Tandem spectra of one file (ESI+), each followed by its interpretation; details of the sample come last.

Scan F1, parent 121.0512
40.018 2 C2H2N+ (loss of C3H3N3)
43.029 1
52.019 7 C3H2N+ (loss of C2H3N3)
67.029 18 C3H3N2+ (loss of C2H2N2)
94.040 58 C4H4N3+ (loss of HCN)
121.051 100 C5H5N4+ precursor
ID: Purine, C5H4N4, [M+H]+, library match (level 2). SMILES c12ncncc1nc[nH]2.

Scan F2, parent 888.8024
147.117 2 C11H15+
252.236 3
269.224 2
270.232 5
295.070 3
388.182 1
455.310 1
481.099 1
502.085 1
575.503 4 C37H67O4+
577.511 4
589.475 1
590.473 2
593.557 2
600.515 5
629.521 2
826.649 1
840.740 2
848.393 1
871.770 2
872.753 1
888.799 100 C56H106NO6+ precursor
ID: Lipid: TG 53:3 (C56H102O6, [M+NH4]+). Sum composition; the individual chains are not resolved.

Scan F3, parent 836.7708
43.055 3
69.070 3
88.111 3
95.085 9 C7H11+
149.130 2
165.163 2
537.487 76 C34H65O4+
538.491 10
549.480 8
551.499 17
552.503 3
563.502 100 C36H67O4+
564.508 15
577.516 61 C37H69O4+
578.514 10 C36H68NO4+
591.532 5
836.770 14 C52H102NO6+ precursor
ID: Lipid: TG 49:1 (C52H98O6, [M+NH4]+).

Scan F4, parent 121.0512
43.030 1
52.018 3 C3H2N+ (loss of C2H3N3)
67.030 20 C3H3N2+ (loss of C2H2N2)
94.040 62 C4H4N3+ (loss of HCN)
121.051 100 C5H5N4+ precursor
ID: [M+H]+ of Purine (C5H4N4); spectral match. c1ncc2nc[nH]c2n1. Compound class: Organoheterocyclic compounds / Imidazopyrimidines.

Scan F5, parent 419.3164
43.055 11
57.070 39 C4H9+
71.086 100 C5H11+
85.101 47 C6H13+
86.104 7
147.081 3
149.024 87 C8H5O3+
167.033 2
369.804 3
ID: Bis(3,5,5-trimethylhexyl) phthalate, C26H42O4, [M+H]+, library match (level 2). SMILES CC(CCOC(=O)c1ccccc1C(=O)OCCC(C)CC(C)(C)C)CC(C)(C)C Could also be Maxacalcitol (C=C1C(=CC=C2CCCC3(C)C2CCC3C(C)OCCC(C)(C)O)CC(O)CC1O).

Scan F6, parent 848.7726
85.065 2
109.101 6 C8H13+
239.235 2
263.236 7 C18H31O+
313.271 9
547.474 10
549.485 41
550.487 8
551.503 64 C35H67O4+
552.506 9
575.502 100 C37H67O4+
576.506 16
577.519 26 C37H69O4+
578.520 6
579.538 6
603.532 7 C39H71O4+
605.553 4
848.771 25 C53H102NO6+ precursor
ID: Level 3: TG 50:2 | C53H98O6 | [M+NH4]+.

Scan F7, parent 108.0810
41.039 10 C3H5+ (loss of C4H5N)
42.034 15 C2H4N+ (loss of C5H6)
64.031 1
65.038 15 C5H5+ (loss of C2H5N)
66.045 2
67.055 25 C5H7+ (loss of C2H3N)
69.045 2
78.042 2
79.055 3
80.050 1
81.056 1
92.049 11 C6H6N+ (loss of CH4)
93.057 4 C6H7N+•
106.063 2
108.081 100 C7H10N+ precursor
ID: [M+H]+, C7H9N, Cc1cccc(C)n1, 2,6-Dimethylpyridine [level 2].

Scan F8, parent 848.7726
43.055 4
111.115 3
186.221 3
237.220 3
245.225 3
263.237 6 C18H31O+
313.272 7 C19H37O3+
339.289 2
523.472 3
547.470 4
549.485 39 C35H65O4+
550.487 5
551.502 82 C35H67O4+
552.505 11
575.502 100 C37H67O4+
576.505 20
577.516 29
578.519 4
579.530 4
603.534 10 C39H71O4+
605.550 5 C39H73O4+
848.766 30 C53H102NO6+ precursor
ID: Level 3: TG 50:2 | C53H98O6 | [M+NH4]+.

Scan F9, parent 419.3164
43.054 24 C3H7+
51.004 2
57.070 63 C4H9+
71.086 100 C5H11+
72.088 7
85.101 74 C6H13+
86.102 3
89.059 3
127.150 5
149.023 96 C8H5O3+
150.026 4
230.884 2
239.075 3
280.816 2
ID: [M+H]+ of Bis(3,5,5-trimethylhexyl) phthalate (C26H42O4); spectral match. CC(CCOC(=O)c1ccccc1C(=O)OCCC(C)CC(C)(C)C)CC(C)(C)C Could also be Diisononyl phthalate (CC(C)CCCCCCOC(=O)c1ccccc1C(=O)OCCCCCCC(C)C).

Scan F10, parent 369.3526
57.070 18 C4H9+
69.070 18 C5H9+
71.086 20 C5H11+
81.070 41 C6H9+
83.085 26 C6H11+
95.085 43 C7H11+
97.101 18 C7H13+
109.101 41 C8H13+
111.117 14 C8H15+
121.101 22 C9H13+
123.117 21 C9H15+
133.101 13 C10H13+
135.117 50 C10H15+
147.117 69 C11H15+
149.132 25 C11H17+
161.132 74 C12H17+
163.148 14 C12H19+
175.148 32 C13H19+
189.163 17 C14H21+
215.179 19 C16H23+
243.211 16 C18H27+
369.352 100 C27H45+ precursor
ID: Composition C27H45+; not identified further. Class: Steroids and steroid derivatives.

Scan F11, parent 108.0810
41.039 7 C3H5+ (loss of C4H5N)
42.034 7 C2H4N+ (loss of C5H6)
65.039 16 C5H5+ (loss of C2H5N)
65.063 1
67.055 31 C5H7+ (loss of C2H3N)
79.053 2
80.049 2 C5H6N+ (loss of C2H4)
81.057 6
91.053 2
92.050 9 C6H6N+ (loss of CH4)
93.057 8 C6H7N+•
108.080 100 C7H10N+ precursor
ID: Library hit: 2,6-Dimethylpyridine; C7H9N; [M+H]+; Cc1cccc(C)n1. Class: Organoheterocyclic compounds > Pyridines and derivatives.

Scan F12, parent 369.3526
57.070 23 C4H9+
69.070 19 C5H9+
71.086 20 C5H11+
81.070 41 C6H9+
83.086 40 C6H11+
95.085 47 C7H11+
97.101 23 C7H13+
109.101 53 C8H13+
111.116 15 C8H15+
119.085 18 C9H11+
121.101 20 C9H13+
123.117 28 C9H15+
133.101 14 C10H13+
135.116 48 C10H15+
147.117 74 C11H15+
149.133 24 C11H17+
161.132 74 C12H17+
175.148 29 C13H19+
189.164 15 C14H21+
203.178 15 C15H23+
215.179 19 C16H23+
369.352 100 C27H45+ precursor
ID: Composition C27H45+; not identified further.

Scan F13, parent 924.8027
157.099 6
177.163 4 C13H21+
261.219 7
263.234 5
271.240 5
289.251 25 C20H33O+
345.278 4 C23H37O2+
575.501 10 C37H67O4+
597.484 9
599.497 12
601.518 68 C39H69O4+
602.527 14 C39H70O4+•
603.532 5
625.517 80 C41H69O4+
626.518 11
627.531 81
628.535 7
629.547 13
889.763 6 C59H101O5+ (loss of H2O + NH3)
907.772 36 C59H103O6+ (loss of NH3)
908.776 11
924.799 100 C59H106NO6+ precursor
ID: triacylglycerol; TG 56:6; C59H102O6; [M+NH4]+.

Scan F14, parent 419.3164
43.054 25 C3H7+
57.070 60 C4H9+
58.071 3
71.086 100 C5H11+
72.090 9
85.102 48 C6H13+
103.019 2
149.023 81 C8H5O3+
167.032 2
327.784 2
ID: Bis(3,5,5-trimethylhexyl) phthalate, C26H42O4, [M+H]+, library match (level 2). SMILES CC(CCOC(=O)c1ccccc1C(=O)OCCC(C)CC(C)(C)C)CC(C)(C)C The spectrum does not separate it from Maxacalcitol (C=C1C(=CC=C2CCCC3(C)C2CCC3C(C)OCCC(C)(C)O)CC(O)CC1O).

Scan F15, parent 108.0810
41.039 13 C3H5+ (loss of C4H5N)
42.034 7 C2H4N+ (loss of C5H6)
65.039 16 C5H5+ (loss of C2H5N)
66.046 4
67.054 30 C5H7+ (loss of C2H3N)
79.053 3
80.048 5
81.056 5
91.051 5
92.057 12
93.057 14 C6H7N+•
106.068 2
108.081 100 C7H10N+ precursor
ID: Composition C7H10N+; not identified further. Class: Pyridines and derivatives.

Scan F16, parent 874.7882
265.252 2
575.503 100 C37H67O4+
576.505 14
603.534 48 C39H71O4+
604.537 8
857.755 2
874.784 20 C55H104NO6+ precursor
ID: [M+NH4]+ of TG 52:3, C55H100O6 (rule-based lipid annotation).

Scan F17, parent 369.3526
57.070 25 C4H9+
69.070 19 C5H9+
71.085 18 C5H11+
81.070 38 C6H9+
83.086 37 C6H11+
95.085 52 C7H11+
97.101 22 C7H13+
107.086 15 C8H11+
109.101 46 C8H13+
121.101 21 C9H13+
123.117 16 C9H15+
133.101 14 C10H13+
135.117 50 C10H15+
147.117 70 C11H15+
149.132 20 C11H17+
161.132 72 C12H17+
175.148 38 C13H19+
189.164 18 C14H21+
215.179 24 C16H23+
243.211 19 C18H27+
257.226 14 C19H29+
369.351 100 C27H45+ precursor
ID: Composition C27H45+; not identified further. Class: Steroids and steroid derivatives.

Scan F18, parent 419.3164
41.039 6
43.055 9 C3H7+
57.070 62 C4H9+
71.086 100 C5H11+
72.089 3
85.102 60 C6H13+
149.023 94 C8H5O3+
150.028 5
241.100 2
282.911 3
323.816 2
324.811 2
ID: Neutral formula C26H42O4 ([M+H]+); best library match Bis(3,5,5-trimethylhexyl) phthalate, SMILES CC(CCOC(=O)c1ccccc1C(=O)OCCC(C)CC(C)(C)C)CC(C)(C)C. The spectrum does not separate it from Maxacalcitol (C=C1C(=CC=C2CCCC3(C)C2CCC3C(C)OCCC(C)(C)O)CC(O)CC1O).

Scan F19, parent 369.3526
57.070 17 C4H9+
69.070 17 C5H9+
71.086 18 C5H11+
81.070 40 C6H9+
83.086 27 C6H11+
95.085 43 C7H11+
97.101 19 C7H13+
109.101 41 C8H13+
111.116 15 C8H15+
121.101 19 C9H13+
123.116 20 C9H15+
133.101 15 C10H13+
135.117 48 C10H15+
147.117 72 C11H15+
149.132 30 C11H17+
161.132 69 C12H17+
163.148 14 C12H19+
175.148 34 C13H19+
189.163 16 C14H21+
215.179 20 C16H23+
243.211 16 C18H27+
369.351 100 C27H45+ precursor
ID: Composition C27H45+; not identified further. Class: Steroids and steroid derivatives.

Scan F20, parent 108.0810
41.038 8 C3H5+ (loss of C4H5N)
42.035 13
65.039 15 C5H5+ (loss of C2H5N)
67.054 39 C5H7+ (loss of C2H3N)
67.086 1
80.050 11 C5H6N+ (loss of C2H4)
81.069 3 C6H9+ (loss of HCN)
91.053 6 C7H7+ (loss of NH3)
92.051 10
93.056 7
108.081 100 C7H10N+ precursor
ID: Composition C7H10N+; not identified further. Class: Pyridines and derivatives.

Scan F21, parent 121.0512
40.019 2 C2H2N+ (loss of C3H3N3)
43.029 1
52.018 4 C3H2N+ (loss of C2H3N3)
67.029 22 C3H3N2+ (loss of C2H2N2)
94.040 54 C4H4N3+ (loss of HCN)
121.051 100 C5H5N4+ precursor
ID: Level 2: Purine | C5H4N4 | [M+H]+ | c1ncc2nc[nH]c2n1.

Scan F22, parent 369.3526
57.070 16 C4H9+
69.070 12 C5H9+
71.086 16 C5H11+
81.070 41 C6H9+
83.085 23 C6H11+
93.070 13 C7H9+
95.085 48 C7H11+
97.101 27 C7H13+
109.101 41 C8H13+
111.117 16 C8H15+
121.101 25 C9H13+
123.116 20 C9H15+
133.100 16 C10H13+
135.117 42 C10H15+
147.116 70 C11H15+
149.132 26 C11H17+
161.132 76 C12H17+
175.148 25 C13H19+
189.164 18 C14H21+
215.178 23 C16H23+
233.226 14 C17H29+
369.351 100 C27H45+ precursor
ID: Composition C27H45+; not identified further. Class: Steroids and steroid derivatives.

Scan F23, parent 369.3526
57.070 19 C4H9+
69.070 18 C5H9+
71.086 20 C5H11+
81.070 41 C6H9+
83.086 31 C6H11+
95.085 54 C7H11+
97.101 20 C7H13+
109.101 47 C8H13+
111.117 17 C8H15+
121.101 18 C9H13+
123.116 26 C9H15+
133.102 18 C10H13+
135.117 47 C10H15+
147.116 71 C11H15+
149.132 32 C11H17+
161.132 74 C12H17+
163.148 16 C12H19+
175.148 32 C13H19+
189.163 16 C14H21+
203.179 16 C15H23+
215.180 23 C16H23+
369.351 100 C27H45+ precursor
ID: Composition C27H45+; not identified further. Class: Steroids and steroid derivatives.

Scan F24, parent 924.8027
81.069 6 C6H9+
95.085 7 C7H11+
263.238 8
265.254 4
271.241 5 C20H31+
289.252 14 C20H33O+
290.253 4
345.276 7
578.525 4
599.497 16
601.518 81 C39H69O4+
602.520 11
625.517 61 C41H69O4+
626.521 15
627.533 80 C41H71O4+
628.537 14
629.550 7 C41H73O4+
889.753 6
890.767 4
907.775 48 C59H103O6+ (loss of NH3)
908.773 14
924.798 100 C59H106NO6+ precursor
ID: Lipid: TG 56:6 (C59H102O6, [M+NH4]+). Only the total of carbons and double bonds is known.

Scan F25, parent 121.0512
43.029 4
52.018 3 C3H2N+ (loss of C2H3N3)
67.030 19 C3H3N2+ (loss of C2H2N2)
94.040 58 C4H4N3+ (loss of HCN)
121.050 100 C5H5N4+ precursor
ID: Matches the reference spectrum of Purine. Formula C5H4N4, ion [M+H]+, structure c1ncc2nc[nH]c2n1.

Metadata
Source: Homo sapiens
Instrument: 6545 Q-TOF LC/MS
Study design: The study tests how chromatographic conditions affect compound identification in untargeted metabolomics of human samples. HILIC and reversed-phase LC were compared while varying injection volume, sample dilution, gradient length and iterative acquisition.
Dose: 50 uL injection
Study: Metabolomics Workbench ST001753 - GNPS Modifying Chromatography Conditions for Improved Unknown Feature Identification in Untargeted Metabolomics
Tags: GNPS
